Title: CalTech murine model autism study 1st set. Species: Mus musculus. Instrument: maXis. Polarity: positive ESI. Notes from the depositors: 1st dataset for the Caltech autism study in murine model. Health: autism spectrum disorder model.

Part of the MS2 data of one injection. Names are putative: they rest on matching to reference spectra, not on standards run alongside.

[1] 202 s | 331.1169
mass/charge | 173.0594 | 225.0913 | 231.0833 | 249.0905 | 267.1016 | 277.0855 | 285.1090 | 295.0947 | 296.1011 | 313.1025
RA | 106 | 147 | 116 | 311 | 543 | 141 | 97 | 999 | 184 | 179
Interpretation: The ion is C18H19O6+. This ion alone may not settle the call.

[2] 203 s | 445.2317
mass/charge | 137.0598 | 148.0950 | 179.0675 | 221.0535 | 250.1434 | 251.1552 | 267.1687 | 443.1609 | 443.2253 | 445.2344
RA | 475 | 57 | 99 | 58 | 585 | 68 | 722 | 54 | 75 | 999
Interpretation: No annotation.

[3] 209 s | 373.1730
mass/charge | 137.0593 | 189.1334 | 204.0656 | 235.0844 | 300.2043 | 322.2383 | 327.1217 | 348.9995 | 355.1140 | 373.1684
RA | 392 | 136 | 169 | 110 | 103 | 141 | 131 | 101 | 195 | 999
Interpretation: No confident match or formula.

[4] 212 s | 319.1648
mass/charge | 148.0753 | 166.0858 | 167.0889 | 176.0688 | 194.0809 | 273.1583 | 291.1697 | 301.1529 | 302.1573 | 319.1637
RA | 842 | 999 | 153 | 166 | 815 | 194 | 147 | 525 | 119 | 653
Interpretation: C17H23N2O4+; most likely C17H22N2O4 as [M+H]+. No structure assigned.

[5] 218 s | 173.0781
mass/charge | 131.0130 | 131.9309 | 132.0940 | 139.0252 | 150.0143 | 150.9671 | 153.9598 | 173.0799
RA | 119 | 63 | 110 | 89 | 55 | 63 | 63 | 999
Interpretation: No confident match or formula.

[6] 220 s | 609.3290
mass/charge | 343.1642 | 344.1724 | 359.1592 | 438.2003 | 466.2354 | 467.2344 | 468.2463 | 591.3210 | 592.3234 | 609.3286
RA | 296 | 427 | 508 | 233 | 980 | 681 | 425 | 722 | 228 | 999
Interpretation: Fragments: 468.2463 C26H34N3O5+, 466.2354 C31H32NO3+, 359.1592 C19H23N2O5+. C33H45N4O7+; most likely C33H44N4O7 as [M+H]+. No structure assigned.

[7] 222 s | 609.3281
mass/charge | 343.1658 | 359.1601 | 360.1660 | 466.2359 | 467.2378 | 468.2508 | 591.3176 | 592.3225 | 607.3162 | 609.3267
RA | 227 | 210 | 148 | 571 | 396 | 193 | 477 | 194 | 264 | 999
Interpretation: Assigned ions: 468.2508 C31H34NO3+, 466.2359 C31H32NO3+. C33H45N4O7+; most likely C33H44N4O7 as [M+H]+. No structure assigned.

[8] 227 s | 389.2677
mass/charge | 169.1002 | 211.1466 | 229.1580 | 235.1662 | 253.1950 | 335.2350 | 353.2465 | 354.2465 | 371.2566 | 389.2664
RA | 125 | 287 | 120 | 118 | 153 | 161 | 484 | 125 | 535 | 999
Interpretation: The ion is C24H37O4+.
Chance of each structure for C24H36O4 [M+H]+: 3,12-Diketocholanic acid, CC(CCC(=O)O)C1CCC2C3CCC4CC(=O)CCC4(C)C3CC(=O)C12C 0.10; other 0.90

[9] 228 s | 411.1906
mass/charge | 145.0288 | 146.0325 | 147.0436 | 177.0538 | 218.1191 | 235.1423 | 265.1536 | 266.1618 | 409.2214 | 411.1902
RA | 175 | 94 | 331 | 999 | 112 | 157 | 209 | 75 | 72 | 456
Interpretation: Peaks explained: 265.1536 C14H21N2O3+, 177.0538 C10H9O3+, 147.0436 C9H7O2+. C23H27N2O5+; most likely C23H26N2O5 as [M+H]+. No structure assigned.
Chance of each structure for C23H26N2O5 [M+H]+: COc1cc(C=CC(=O)NCCCCNC(=O)C=Cc2ccc(O)cc2)ccc1O 0.38; Coumaroyl feruloylputrescine, COc1cc(C=CC(=O)N(CCCCN)C(=O)C=Cc2ccc(O)cc2)ccc1O 0.07; other 0.55

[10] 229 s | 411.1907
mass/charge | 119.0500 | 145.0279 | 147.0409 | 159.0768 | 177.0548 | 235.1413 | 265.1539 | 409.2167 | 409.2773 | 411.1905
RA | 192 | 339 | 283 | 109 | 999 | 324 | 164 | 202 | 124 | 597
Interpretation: C23H27N2O5+; most likely C23H26N2O5 as [M+H]+. No structure assigned.
Chance of each structure for C23H26N2O5 [M+H]+: COc1cc(C=CC(=O)NCCCCNC(=O)C=Cc2ccc(O)cc2)ccc1O 0.38; Coumaroyl feruloylputrescine, COc1cc(C=CC(=O)N(CCCCN)C(=O)C=Cc2ccc(O)cc2)ccc1O 0.03; other 0.59

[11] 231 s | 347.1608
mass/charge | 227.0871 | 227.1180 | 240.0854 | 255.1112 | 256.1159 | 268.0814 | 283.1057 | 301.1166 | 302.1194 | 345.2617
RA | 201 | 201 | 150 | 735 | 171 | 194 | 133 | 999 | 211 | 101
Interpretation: Not annotated.

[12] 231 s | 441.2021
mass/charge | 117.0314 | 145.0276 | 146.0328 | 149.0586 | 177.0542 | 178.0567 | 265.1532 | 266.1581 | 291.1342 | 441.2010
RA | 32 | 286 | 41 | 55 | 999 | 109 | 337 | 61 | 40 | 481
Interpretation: Peaks explained: 265.1532 C14H21N2O3+, 177.0542 C10H9O3+, 149.0586 C9H9O2+, 145.0276 C9H5O2+. Neutral formula C24H28N2O6 ([M+H]+); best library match Diferuloyl putrescine, SMILES COc1cc(C=CC(=O)NCCCCNC(=O)C=Cc2ccc(O)c(OC)c2)ccc1O.

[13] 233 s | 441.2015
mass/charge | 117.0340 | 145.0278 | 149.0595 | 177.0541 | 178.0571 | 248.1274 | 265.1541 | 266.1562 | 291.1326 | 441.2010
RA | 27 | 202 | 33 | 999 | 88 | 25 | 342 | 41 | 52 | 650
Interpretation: Diferuloyl putrescine, C24H28N2O6, [M+H]+, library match (level 2). SMILES COc1cc(C=CC(=O)NCCCCNC(=O)C=Cc2ccc(O)c(OC)c2)ccc1O

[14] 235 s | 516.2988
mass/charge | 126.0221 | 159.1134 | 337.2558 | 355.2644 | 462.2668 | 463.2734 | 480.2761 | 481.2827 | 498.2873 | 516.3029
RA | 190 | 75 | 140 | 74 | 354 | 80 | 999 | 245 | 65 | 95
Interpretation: Peaks explained: 480.2761 C26H42NO5S+, 462.2668 C26H40NO4S+, 126.0221 C2H8NO3S+. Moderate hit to taurohyocholic acid, CC(CCC(=O)NCCS(=O)(=O)O)C1CCC2C3C(O)C(O)C4CC(O)CCC4(C)C3CCC12C; C26H45NO7S as [M+H]+. The formula is firmer than the structure.

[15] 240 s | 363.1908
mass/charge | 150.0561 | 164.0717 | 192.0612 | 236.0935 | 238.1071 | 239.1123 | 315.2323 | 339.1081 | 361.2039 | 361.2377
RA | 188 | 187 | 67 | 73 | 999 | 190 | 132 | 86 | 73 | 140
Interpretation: No confident match or formula.

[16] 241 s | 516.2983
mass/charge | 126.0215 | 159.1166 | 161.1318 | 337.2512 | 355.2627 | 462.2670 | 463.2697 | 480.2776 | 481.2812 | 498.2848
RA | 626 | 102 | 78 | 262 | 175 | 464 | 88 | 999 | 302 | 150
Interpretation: taurohyocholic acid, CC(CCC(=O)NCCS(=O)(=O)O)C1CCC2C3C(O)C(O)C4CC(O)CCC4(C)C3CCC12C or a close isomer (C26H45NO7S, [M+H]+).
Chance of each structure for C26H45NO7S [M+H]+: taurohyocholic acid, CC(CCC(=O)NCCS(=O)(=O)O)C1CCC2C3C(O)C(O)C4CC(O)CCC4(C)C3CCC12C 0.28; CC(CCC(=O)NCCS(=O)(=O)O)C1CCC2C3CC(O)C4CC(O)CCC4(C)C3CC(O)C12C 0.07; CC(CCC(=O)NCCS(=O)(=O)O)C1CCC2C3(O)CCC4CC(O)CCC4(C)C3CC(O)C12C 0.05; other 0.60

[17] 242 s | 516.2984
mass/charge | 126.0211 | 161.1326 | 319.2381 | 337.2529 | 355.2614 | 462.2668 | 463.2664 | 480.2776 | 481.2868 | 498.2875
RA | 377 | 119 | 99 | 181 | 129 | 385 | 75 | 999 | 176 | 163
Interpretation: taurohyocholic acid, CC(CCC(=O)NCCS(=O)(=O)O)C1CCC2C3C(O)C(O)C4CC(O)CCC4(C)C3CCC12C or a close isomer (C26H45NO7S, [M+H]+). Likely class: Steroids and steroid derivatives.
Chance of each structure for C26H45NO7S [M+H]+: taurohyocholic acid, CC(CCC(=O)NCCS(=O)(=O)O)C1CCC2C3C(O)C(O)C4CC(O)CCC4(C)C3CCC12C 0.28; CC(CCC(=O)NCCS(=O)(=O)O)C1CCC2C3CC(O)C4CC(O)CCC4(C)C3CC(O)C12C 0.07; CC(CCC(=O)NCCS(=O)(=O)O)C1CCC2C3(O)CCC4CC(O)CCC4(C)C3CC(O)C12C 0.05; other 0.60

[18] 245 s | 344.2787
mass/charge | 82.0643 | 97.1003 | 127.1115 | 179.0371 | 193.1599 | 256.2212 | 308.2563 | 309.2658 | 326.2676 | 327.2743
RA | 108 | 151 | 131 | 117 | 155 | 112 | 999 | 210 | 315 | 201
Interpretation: The ion is C19H38NO4+.

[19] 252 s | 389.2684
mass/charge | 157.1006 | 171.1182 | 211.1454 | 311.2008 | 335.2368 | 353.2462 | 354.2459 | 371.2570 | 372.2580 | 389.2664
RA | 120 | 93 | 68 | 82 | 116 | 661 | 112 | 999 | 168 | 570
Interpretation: Fragments: 371.2570 C24H35O3+, 353.2462 C24H33O2+. The ion is C24H37O4+. Likely class: Steroids and steroid derivatives.
Chance of each structure: 3beta-Hydroxy-11-oxo-5beta-chol-8-en-24-oic Acid, CC(CCC(=O)O)C1CCC2C3=C(C(=O)CC21C)C1(C)CCC(O)CC1CC3 as [M+H]+ 0.04; 3,12-Diketocholanic acid, CC(CCC(=O)O)C1CCC2C3CCC4CC(=O)CCC4(C)C3CC(=O)C12C as [M+H]+ 0.04; 3beta,7alpha,12alpha-Trihydroxychol-5-en-24-oic Acid, CC(CCC(=O)O)C1CCC2C3C(O)C=C4CC(O)CCC4(C)C3CC(O)C12C as [M+H-H2O]+ 0.03; other 0.89

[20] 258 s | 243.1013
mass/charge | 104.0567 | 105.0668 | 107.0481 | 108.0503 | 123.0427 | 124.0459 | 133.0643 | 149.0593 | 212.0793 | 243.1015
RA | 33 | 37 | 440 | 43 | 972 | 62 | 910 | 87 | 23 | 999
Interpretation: Putatively Equol (C15H14O3, [M+H]+): Oc1ccc(C2COc3cc(O)ccc3C2)cc1

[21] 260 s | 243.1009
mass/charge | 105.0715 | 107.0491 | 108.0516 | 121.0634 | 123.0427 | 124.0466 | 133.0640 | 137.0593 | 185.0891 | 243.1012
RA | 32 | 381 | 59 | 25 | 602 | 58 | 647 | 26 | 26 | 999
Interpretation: Fragment formulas: 137.0593 C8H9O2+, 133.0640 C9H9O+, 123.0427 C7H7O2+, 121.0634 C8H9O+, 107.0491 C7H7O+. C15H14O3, seen as [M+H]+. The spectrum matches Equol, c1cc(C2COc3cc(O)ccc3C2)ccc1O (MSI level 2).

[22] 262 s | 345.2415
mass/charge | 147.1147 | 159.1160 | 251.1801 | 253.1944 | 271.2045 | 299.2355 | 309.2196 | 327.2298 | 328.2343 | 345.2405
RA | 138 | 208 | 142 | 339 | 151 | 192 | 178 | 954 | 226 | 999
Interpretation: The ion is C22H33O3+. This ion alone may not settle the call.

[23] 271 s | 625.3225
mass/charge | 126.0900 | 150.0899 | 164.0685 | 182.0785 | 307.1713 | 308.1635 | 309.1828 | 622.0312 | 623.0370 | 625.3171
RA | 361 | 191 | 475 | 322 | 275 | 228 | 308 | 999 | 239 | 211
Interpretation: Unassigned.

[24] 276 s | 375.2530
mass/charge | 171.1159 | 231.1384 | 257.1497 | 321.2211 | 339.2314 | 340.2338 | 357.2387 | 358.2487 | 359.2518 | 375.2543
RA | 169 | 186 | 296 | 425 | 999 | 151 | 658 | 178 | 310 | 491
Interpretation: The ion is C23H35O4+.
Chance of each structure for C23H34O4 [M+H]+: Digitoxigenin, CC12CCC(O)CC1CCC1C2CCC2(C)C(C3=CC(=O)OC3)CCC12O 0.05; CC12CCC(O)CC1CCC1C2CC(O)C2(C)C(C3=CC(=O)OC3)CCC12 0.04; CC12CCC(O)CC1CCC1(O)C2CCC2(C)C(C3=CC(=O)OC3)CCC21 0.04; CC(CC(=O)O)C1CCC2C3C(=O)CC4CC(=O)CCC4(C)C3CCC12C 0.04; Calcitroate, C=C1C(=CC=C2CCCC3(C)C2CCC3C(C)CC(=O)O)CC(O)CC1O 0.04; other 0.79

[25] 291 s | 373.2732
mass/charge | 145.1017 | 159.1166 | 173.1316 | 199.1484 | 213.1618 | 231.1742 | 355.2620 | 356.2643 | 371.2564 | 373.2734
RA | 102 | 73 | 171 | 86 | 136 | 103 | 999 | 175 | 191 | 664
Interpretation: The ion is C24H37O3+.

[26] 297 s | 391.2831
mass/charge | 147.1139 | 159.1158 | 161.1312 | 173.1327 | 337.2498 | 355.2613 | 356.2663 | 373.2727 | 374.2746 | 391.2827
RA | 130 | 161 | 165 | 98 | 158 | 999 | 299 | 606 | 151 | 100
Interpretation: Peaks explained: 373.2727 C24H37O3+, 355.2613 C24H35O2+, 161.1312 C12H17+, 159.1158 C12H15+. The ion is C24H39O4+.

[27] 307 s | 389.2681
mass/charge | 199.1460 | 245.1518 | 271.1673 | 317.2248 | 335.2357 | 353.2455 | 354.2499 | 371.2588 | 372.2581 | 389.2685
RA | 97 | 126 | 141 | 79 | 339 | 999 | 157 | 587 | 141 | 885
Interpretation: Assigned ions: 353.2455 C24H33O2+, 335.2357 C24H31O+, 317.2248 C24H29+, 271.1673 C18H23O2+, 245.1518 C16H21O2+. The ion is C24H37O4+. Likely class: Steroids and steroid derivatives. May be an in-source fragment.

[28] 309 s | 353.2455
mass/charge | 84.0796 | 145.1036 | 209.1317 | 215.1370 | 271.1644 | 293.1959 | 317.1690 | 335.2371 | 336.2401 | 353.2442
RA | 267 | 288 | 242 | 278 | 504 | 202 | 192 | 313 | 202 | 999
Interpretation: Unassigned.

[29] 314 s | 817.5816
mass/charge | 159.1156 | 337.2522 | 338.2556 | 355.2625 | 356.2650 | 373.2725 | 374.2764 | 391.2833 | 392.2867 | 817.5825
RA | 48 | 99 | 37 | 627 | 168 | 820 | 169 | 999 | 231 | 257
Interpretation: The ion is C48H81O10+.

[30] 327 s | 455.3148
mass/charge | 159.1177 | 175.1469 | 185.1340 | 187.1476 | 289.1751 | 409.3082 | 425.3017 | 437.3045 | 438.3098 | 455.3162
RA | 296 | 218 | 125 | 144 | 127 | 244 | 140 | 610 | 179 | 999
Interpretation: Assigned ions: 437.3045 C29H41O3+, 425.3017 C28H41O3+, 409.3082 C28H41O2+, 187.1476 C14H19+, 175.1469 C13H19+. The ion is C29H43O4+.
